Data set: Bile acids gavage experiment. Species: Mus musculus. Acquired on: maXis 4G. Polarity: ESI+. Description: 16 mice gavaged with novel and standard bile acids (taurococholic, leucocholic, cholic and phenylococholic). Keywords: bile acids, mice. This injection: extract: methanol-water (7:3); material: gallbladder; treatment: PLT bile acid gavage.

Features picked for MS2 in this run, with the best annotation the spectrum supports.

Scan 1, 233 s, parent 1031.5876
462.2647 : 999 C29H36NO4+; 463.2669 : 228; 466.2602 : 136; 480.2723 : 817 C33H38NS+; 481.2786 : 154; 498.2846 : 305; 514.2784 : 222 C33H40NO2S+; 516.2969 : 945; 517.3004 : 133; 532.2883 : 141
Call: Ion formula C52H91N2O14S2+; adduct and structure open. Class: Steroids and steroid derivatives. (p = 1.00)

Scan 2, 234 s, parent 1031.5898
462.2649 : 380 C29H36NO4+; 463.2679 : 104; 480.2749 : 999; 481.2791 : 285; 482.2793 : 81; 498.2861 : 243; 514.2811 : 82; 516.2957 : 378; 517.3007 : 98; 1031.5886 : 70 C52H91N2O14S2+ precursor
Call: Ion formula C52H91N2O14S2+; adduct and structure open. Class: Steroids and steroid derivatives. (p = 1.00).
Possible structures for C26H45NO7S [2M+H]+ (probability): taurohyocholic acid, CC(CCC(=O)NCCS(=O)(=O)O)C1CCC2C3C(O)C(O)C4CC(O)CCC4(C)C3CCC12C 0.30; not listed 0.70

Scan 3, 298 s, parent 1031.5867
462.2643 : 781 C29H36NO4+; 463.2674 : 280; 464.2659 : 120; 480.2755 : 999; 481.2767 : 345; 498.2866 : 868; 499.2917 : 238; 514.2795 : 118; 516.2975 : 531; 517.3015 : 176
Call: Ion formula C52H91N2O14S2+; adduct and structure open. Class: Steroids and steroid derivatives. (p = 0.94)

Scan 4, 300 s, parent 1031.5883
462.2648 : 936 C29H36NO4+; 463.2662 : 288; 464.2784 : 485; 480.2768 : 999; 481.2757 : 269; 482.2891 : 236; 498.2868 : 899; 499.2864 : 289; 516.2984 : 632; 517.2976 : 170
Call: Ion formula C52H91N2O14S2+; adduct and structure open. Class: Steroids and steroid derivatives. (p = 1.00)

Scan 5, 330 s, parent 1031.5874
462.2649 : 813 C29H36NO4+; 463.2666 : 295; 464.2762 : 214; 480.2735 : 999; 481.2835 : 259 C23H45O8S+; 498.2842 : 859; 499.2932 : 202; 516.2973 : 660; 517.2988 : 221; 1031.5898 : 207 C52H91N2O14S2+ precursor
Call: Ion formula C52H91N2O14S2+; adduct and structure open. Class: Steroids and steroid derivatives. (p = 1.00)

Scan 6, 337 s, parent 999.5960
462.2690 : 220; 464.2823 : 999; 465.2842 : 291; 480.2768 : 318; 482.2884 : 289 C33H40NS+; 483.2912 : 210; 500.3043 : 416; 516.3051 : 291; 522.3833 : 228; 538.2689 : 147
Call: Ion formula C52H91N2O12S2+; adduct and structure open. Class: Steroids and steroid derivatives. (p = 1.00)

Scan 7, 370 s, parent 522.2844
148.0058 : 999 C4H6NO3S+; 150.0027 : 48 C3H4NO6+; 184.0714 : 114; 337.2575 : 50 C21H37OS+; 379.2587 : 60; 397.2699 : 116; 398.2635 : 58; 486.2580 : 355; 487.2673 : 102; 504.2727 : 110
Call: Ion formula C26H45NNaO6S+; adduct and structure open. Class: Steroids and steroid derivatives. (p = 0.98).
Possible structures for C26H45NO6S [M+Na]+ (probability): Taurodeoxycholic acid, CC(CCC(=O)NCCS(=O)(=O)O)C1CCC2C3CCC4CC(O)CCC4(C)C3CC(O)C12C 0.07; Taurochenodeoxycholic acid, CC(CCC(=O)NCCS(=O)(=O)O)C1CCC2C3C(O)CC4CC(O)CCC4(C)C3CCC12C 0.04; CC(CCC(=O)NCCS(=O)(=O)O)C1CCC2C1C(C)CC1C2C(O)CC2CC(O)CCC21C 0.04; not listed 0.85

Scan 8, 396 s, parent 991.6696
104.1109 : 128; 184.0734 : 84 C5H15NO4P+; 459.2368 : 16; 478.3313 : 26; 496.3376 : 999; 497.3419 : 267; 498.3378 : 25; 518.3234 : 56; 519.3178 : 29; 991.6669 : 130 C48H101N2O14P2+ precursor
Call: Ion formula C48H101N2O14P2+; adduct and structure open. Class: Glycerophospholipids. (p = 0.97)

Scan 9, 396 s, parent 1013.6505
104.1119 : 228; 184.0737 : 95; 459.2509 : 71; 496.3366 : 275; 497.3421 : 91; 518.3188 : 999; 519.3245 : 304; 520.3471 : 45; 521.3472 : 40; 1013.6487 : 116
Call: Ion formula C48H100N2NaO14P2+; adduct and structure open. Class: Glycerophospholipids. (p = 0.99)

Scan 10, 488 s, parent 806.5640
103.0782 : 39; 125.0015 : 43; 146.9826 : 202; 184.0732 : 999 C5H15NO4P+; 603.5289 : 36; 623.4973 : 65; 624.5147 : 40; 625.5071 : 45; 749.5098 : 85; 806.5703 : 60 C46H81NO8P+ precursor
Call: C46H81NO8P+; most likely C46H80NO8P as [M+H]+. No structure assigned. Class: Glycerophospholipids. (p = 0.91)

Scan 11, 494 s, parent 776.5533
173.0975 : 46; 173.1375 : 49; 184.0737 : 999 C5H15NO4P+; 185.0768 : 131; 361.2737 : 54 C23H37O3+; 385.2715 : 166 C18H42O6P+; 387.2763 : 93; 731.4918 : 67; 732.5157 : 56; 774.5452 : 74
Call: Ion formula probably C45H79NO7P+. Class: Glycerophospholipids. (p = 0.89)

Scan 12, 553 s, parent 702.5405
93.0780 : 42; 121.1036 : 42; 135.1187 : 64; 184.0745 : 500 C5H15NO4P+; 265.2517 : 54; 279.2631 : 120; 308.2958 : 53 C20H38NO+; 339.2891 : 999 C21H39O3+; 340.2923 : 216; 364.2637 : 53 C25H34NO+
Call: Ion formula C39H77NO7P+; adduct and structure open. Class: Glycerophospholipids. (p = 1.00)
